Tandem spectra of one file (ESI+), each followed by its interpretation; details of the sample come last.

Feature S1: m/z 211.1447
57.071 4
70.066 28 C4H8N+
74.097 100 C4H12N+
75.100 5
86.097 13 C5H12N+
98.061 4
100.959 6
114.092 4
119.975 8
127.039 4
162.959 3
170.097 4
183.149 11 C10H19N2O+
211.144 60 C11H19N2O2+ precursor
Annotation: Ion C11H19N2O2+, likely [M+H]+ of C11H18N2O2; structure open. Class: Carboxylic acids and derivatives. It comes off at 135 s.
Structure candidates for C11H18N2O2 [M+H]+, most likely first: Cyclo(proline-leucine), CC(C)CC1NC(=O)C2CCCN2C1=O: 0.17; not listed: 0.83

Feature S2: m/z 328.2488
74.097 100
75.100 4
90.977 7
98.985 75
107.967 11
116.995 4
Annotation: Unknown. It comes off at 136 s.

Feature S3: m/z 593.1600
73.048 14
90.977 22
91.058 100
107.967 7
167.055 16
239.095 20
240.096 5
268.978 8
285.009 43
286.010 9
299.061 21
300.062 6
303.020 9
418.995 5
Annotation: Unassigned. It comes off at 137 s.

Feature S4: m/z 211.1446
57.071 6 C4H9+
70.066 36 C4H8N+
74.097 100 C4H12N+
75.100 5
86.097 18 C5H12N+
88.076 5 C4H10NO+
98.061 8 C5H8NO+
114.092 5 C6H12NO+
119.976 6
127.039 5
138.128 5 C9H16N+
170.096 6
183.149 13 C10H19N2O+
211.144 76 C11H19N2O2+ precursor
Annotation: Ion C11H19N2O2+, likely [M+H]+ of C11H18N2O2; structure open. Class: Carboxylic acids and derivatives. It comes off at 142 s.
Structure candidates for C11H18N2O2 [M+H]+, most likely first: Cyclo(proline-leucine), CC(C)CC1NC(=O)C2CCCN2C1=O: 0.17; not listed: 0.83

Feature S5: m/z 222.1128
74.097 21 C4H12N+
82.066 42 C5H8N+
90.977 87
94.066 16 C6H8N+
95.050 14 C6H7O+
110.061 58 C6H8NO+
111.044 16 C6H7O2+
113.060 22 C6H9O2+
138.055 82 C7H8NO2+
148.112 64 C10H14N+
149.023 100 C8H5O3+
176.107 17 C11H14NO+
182.118 16
194.118 35 C11H16NO2+
Annotation: Ion C12H16NO3+, likely [M+H]+ of C12H15NO3; structure open. It comes off at 144 s.
Structure candidates for C12H15NO3 [M+H]+, most likely first: CCC(C)C1C(=O)OCc2ccc(C=O)n21: 0.15; not listed: 0.85

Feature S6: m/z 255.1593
74.097 34
90.977 23
109.102 20 C8H13+
123.117 24 C9H15+
153.091 23 C9H13O2+
167.107 11 C10H15O2+
182.097 49
191.143 24 C13H19O+
209.154 100 C13H21O2+
210.091 18
210.157 16
225.043 15
228.102 20
255.159 44 C14H23O4+ precursor
Annotation: Ion C14H23O4+, likely [M+H]+ of C14H22O4; structure open. It comes off at 146 s.
Structure candidates for C14H22O4 [M+H]+, most likely first: CC(C)C1CC(C2CC(C(C)C)C(=O)O2)OC1=O: 0.13; CC1CCC2C(CC(=O)O)C1(C(=O)O)CC2(C)C: 0.06; CC(C)C12CCC(C)(CC1)C(C(=O)O)C2C(=O)O: 0.04; 1,2-di(propan-2-yl)cyclohex-4-ene-1,2-dicarboxylic acid, CC(C)C1(C(=O)O)CC=CCC1(C(=O)O)C(C)C: 0.03; not listed: 0.74

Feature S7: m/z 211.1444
57.071 6 C4H9+
70.066 40 C4H8N+
74.097 100 C4H12N+
75.101 5
86.097 23 C5H12N+
88.076 6 C4H10NO+
95.086 5 C7H11+
98.060 7 C5H8NO+
114.092 6 C6H12NO+
127.039 6
138.128 5 C9H16N+
170.097 5
183.149 16 C10H19N2O+
211.144 81 C11H19N2O2+ precursor
Annotation: Ion formula C11H19N2O2+; adduct and structure open. Class: Carboxylic acids and derivatives. It comes off at 148 s.

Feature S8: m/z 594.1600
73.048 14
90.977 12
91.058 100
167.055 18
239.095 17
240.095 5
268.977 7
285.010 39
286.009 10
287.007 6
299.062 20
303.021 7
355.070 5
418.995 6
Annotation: Unassigned. It comes off at 149 s.

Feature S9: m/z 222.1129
74.097 22 C4H12N+
82.066 49 C5H8N+
90.977 78
94.066 20 C6H8N+
95.050 15 C6H7O+
110.061 71 C6H8NO+
111.045 27 C6H7O2+
113.060 25 C6H9O2+
138.055 100 C7H8NO2+
148.112 75 C10H14N+
149.023 99 C8H5O3+
176.107 19 C11H14NO+
182.118 18
194.118 36 C11H16NO2+
Annotation: Ion C12H16NO3+, likely [M+H]+ of C12H15NO3; structure open. It comes off at 150 s.
Structure candidates for C12H15NO3 [M+H]+, most likely first: CCC(C)C1C(=O)OCc2ccc(C=O)n21: 0.15; not listed: 0.85

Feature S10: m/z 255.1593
57.071 13 C4H9+
74.097 32
90.977 18
109.102 18 C8H13+
123.117 25 C9H15+
153.091 22 C9H13O2+
167.107 12 C10H15O2+
182.097 58
191.143 23 C13H19O+
209.154 100 C13H21O2+
210.091 18
210.157 16
228.102 17
255.159 45 C14H23O4+ precursor
Annotation: Ion C14H23O4+, likely [M+H]+ of C14H22O4; structure open. It comes off at 152 s.
Structure candidates for C14H22O4 [M+H]+, most likely first: CC(C)C1CC(C2CC(C(C)C)C(=O)O2)OC1=O: 0.13; CC1CCC2C(CC(=O)O)C1(C(=O)O)CC2(C)C: 0.06; CC(C)C12CCC(C)(CC1)C(C(=O)O)C2C(=O)O: 0.04; 1,2-di(propan-2-yl)cyclohex-4-ene-1,2-dicarboxylic acid, CC(C)C1(C(=O)O)CC=CCC1(C(=O)O)C(C)C: 0.03; not listed: 0.74

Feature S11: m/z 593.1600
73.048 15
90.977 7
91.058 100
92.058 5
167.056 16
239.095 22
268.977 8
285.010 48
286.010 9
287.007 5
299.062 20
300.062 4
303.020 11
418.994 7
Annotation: Unknown. It comes off at 156 s.

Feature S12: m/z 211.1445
57.071 6 C4H9+
69.071 6 C5H9+
70.066 47 C4H8N+
74.097 100 C4H12N+
86.097 28 C5H12N+
88.076 8 C4H10NO+
98.061 10 C5H8NO+
114.092 7 C6H12NO+
122.060 6 C7H8NO+
127.039 6
138.128 5 C9H16N+
170.096 7
183.149 16 C10H19N2O+
211.144 93 C11H19N2O2+ precursor
Annotation: Ion formula C11H19N2O2+; adduct and structure open. It comes off at 159 s.

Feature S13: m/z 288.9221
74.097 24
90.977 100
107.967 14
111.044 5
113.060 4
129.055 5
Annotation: Unknown. It comes off at 160 s.

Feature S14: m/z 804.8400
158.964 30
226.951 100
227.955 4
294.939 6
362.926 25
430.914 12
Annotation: Unassigned. It comes off at 166 s.

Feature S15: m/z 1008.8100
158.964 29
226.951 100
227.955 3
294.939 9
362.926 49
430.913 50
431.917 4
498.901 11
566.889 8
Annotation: Unassigned. It comes off at 167 s.

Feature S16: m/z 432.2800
80.948 12
82.945 4
87.045 5 C4H7O2+
89.060 100 C4H9O2+
90.064 5
107.071 4
133.086 59
134.089 4
177.112 9 C8H17O4+
Annotation: Nonaethylene glycol, OCCOCCOCCOCCOCCOCCOCCOCCOCCO or a close isomer (C18H38O10, [M+NH4]+). Class: Organooxygen compounds. It comes off at 183 s.
Structure candidates for C18H38O10 [M+NH4]+, most likely first: Nonaethylene glycol, OCCOCCOCCOCCOCCOCCOCCOCCOCCO: 0.42; not listed: 0.58

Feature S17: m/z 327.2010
74.097 8
80.949 7
82.946 3
89.060 100 C4H9O2+ from *CCOCCO
90.064 5
98.985 12
107.071 3
133.086 30
Annotation: heptaethylene glycol, OCCOCCOCCOCCOCCOCCOCCO; C14H30O8, [M+H]+. No standard was run. It comes off at 191 s.
Structure candidates for C14H30O8 [M+H]+, most likely first: heptaethylene glycol, OCCOCCOCCOCCOCCOCCOCCO: 0.92; not listed: 0.08

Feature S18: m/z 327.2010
74.097 9
80.949 9
82.946 4
87.045 3
89.060 100 C4H9O2+ from *CCOCCO
90.064 5
98.985 11
107.071 3
133.086 30
Annotation: heptaethylene glycol, OCCOCCOCCOCCOCCOCCOCCO; C14H30O8, [M+H]+. No standard was run. Class: Organooxygen compounds. It comes off at 197 s.
Structure candidates for C14H30O8 [M+H]+, most likely first: heptaethylene glycol, OCCOCCOCCOCCOCCOCCOCCO: 0.93; not listed: 0.07

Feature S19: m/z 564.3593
80.949 6
87.045 10 C4H7O2+
89.060 100 C4H9O2+
90.064 5
107.071 3
133.086 37
177.112 3 C8H17O4+
Annotation: Level 3: C24H50O13 | [M+NH4]+ | dodecaethylene glycol or isomer | C(COCCOCCOCCOCCOCCOCCOCCOCCO)OCCOCCOCCO. It comes off at 204 s.

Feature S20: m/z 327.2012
74.097 29
80.949 16
82.946 7
87.045 4
89.060 100 C4H9O2+
90.064 4
96.922 3
98.985 31
107.071 4
133.086 29
220.993 4
Annotation: heptaethylene glycol, OCCOCCOCCOCCOCCOCCOCCO or a close isomer (C14H30O8, [M+H]+). Class: Organooxygen compounds. It comes off at 205 s.
Structure candidates for C14H30O8 [M+H]+, most likely first: heptaethylene glycol, OCCOCCOCCOCCOCCOCCOCCO: 0.45; not listed: 0.55

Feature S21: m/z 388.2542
71.086 4
87.045 4 C4H7O2+
89.060 100 C4H9O2+
90.064 5
107.071 4
133.086 41
134.090 3
149.024 30 C8H5O3+
177.112 5 C8H17O4+
Annotation: Octaethylene glycol, OCCOCCOCCOCCOCCOCCOCCOCCO or a close isomer (C16H34O9, [M+NH4]+). Class: Organooxygen compounds. It comes off at 205 s.
Structure candidates for C16H34O9 [M+NH4]+, most likely first: Octaethylene glycol, OCCOCCOCCOCCOCCOCCOCCOCCO: 0.44; not listed: 0.56

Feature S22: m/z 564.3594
80.949 5
87.045 11 C4H7O2+
89.060 100 C4H9O2+
90.064 4
107.071 4
115.057 3
133.086 34
177.112 3 C8H17O4+
Annotation: Formula C24H50O13, ion [M+NH4]+. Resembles dodecaethylene glycol (OCCOCCOCCOCCOCCOCCOCCOCCOCCOCCOCCOCCO) but not peak for peak; possibly an isomer. It comes off at 212 s.

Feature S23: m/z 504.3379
74.097 69
75.101 4
80.948 13
82.946 5
87.045 8 C4H7O2+
89.060 100 C4H9O2+
90.063 5
107.071 5 C4H11O3+
133.086 35
177.112 3
Annotation: Ion formula C22H50NO11+; adduct and structure open. Class: Organooxygen compounds. It comes off at 215 s.

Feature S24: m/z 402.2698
59.050 40 C3H7O+
74.097 100
75.100 5
80.949 10
82.946 4
87.045 4
89.060 49 C4H9O2+
103.040 4 C4H7O3+
103.076 44 C5H11O2+
133.086 20
147.102 6 C7H15O3+
Annotation: Ion formula C17H40NO9+; adduct and structure open. Class: Organooxygen compounds. It comes off at 218 s.

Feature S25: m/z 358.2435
59.050 83 C3H7O+
74.097 41
80.949 34
82.946 14
87.045 7 C4H7O2+
89.060 100 C4H9O2+
90.064 4
103.040 6 C4H7O3+
103.076 98 C5H11O2+
104.079 6
107.071 4 C4H11O3+
133.086 40
147.102 16 C7H15O3+
177.112 5 C8H17O4+
Annotation: Ion formula C15H36NO8+; adduct and structure open. Class: Organooxygen compounds. It comes off at 218 s.

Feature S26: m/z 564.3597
80.949 6
87.045 11 C4H7O2+
89.060 100 C4H9O2+
90.064 5
107.071 4
115.057 5
133.086 37
177.112 3 C8H17O4+
Annotation: [M+NH4]+ of C24H50O13. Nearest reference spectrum dodecaethylene glycol, OCCOCCOCCOCCOCCOCCOCCOCCOCCOCCOCCOCCO; the fit is partial, so an isomer is as likely. Belongs to Organic oxygen compounds > Organooxygen compounds. It comes off at 219 s.

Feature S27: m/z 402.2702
59.050 30 C3H7O+
74.097 100
75.100 5
80.949 9
82.946 5
89.060 38 C4H9O2+
103.076 35 C5H11O2+
133.086 16
147.102 5 C7H15O3+
Annotation: Ion formula C17H40NO9+; adduct and structure open. Class: Organooxygen compounds. It comes off at 225 s.

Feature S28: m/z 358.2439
59.050 84 C3H7O+
74.097 52
80.949 35
82.946 14
87.045 5 C4H7O2+
89.060 100 C4H9O2+
90.064 4
103.040 5 C4H7O3+
103.076 94 C5H11O2+
104.079 6
107.071 4 C4H11O3+
133.086 39
147.102 17 C7H15O3+
177.112 6 C8H17O4+
Annotation: Ion formula C15H36NO8+; adduct and structure open. Class: Organooxygen compounds. It comes off at 225 s.

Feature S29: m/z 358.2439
59.050 91 C3H7O+
74.097 51
80.949 24
82.946 9
85.029 6 C4H5O2+
87.045 5 C4H7O2+
89.060 100 C4H9O2+
90.064 5
103.039 5 C4H7O3+
103.076 96 C5H11O2+
104.079 6
133.086 43
147.101 17 C7H15O3+
177.112 5 C8H17O4+
Annotation: Ion formula C15H36NO8+; adduct and structure open. Class: Organooxygen compounds. It comes off at 232 s.

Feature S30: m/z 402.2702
59.050 17 C3H7O+
74.097 100
75.100 5
80.949 3
89.060 20 C4H9O2+
103.076 18 C5H11O2+
133.086 8
Annotation: Ion formula C17H40NO9+; adduct and structure open. Class: Organooxygen compounds. It comes off at 232 s.

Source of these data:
Sample origin: Theonella swinhoei
Mass spectrometer: Q Exactive
Study design: Extracts of whole Theonella swinhoei (yellow chemotype) sponge were compared with two Entotheonella-enriched cell fractions obtained by differential centrifugation. The aim is to link the sponge's polyketides and modified peptides to the Entotheonella symbiont.
Strain: yellow chemotype
Data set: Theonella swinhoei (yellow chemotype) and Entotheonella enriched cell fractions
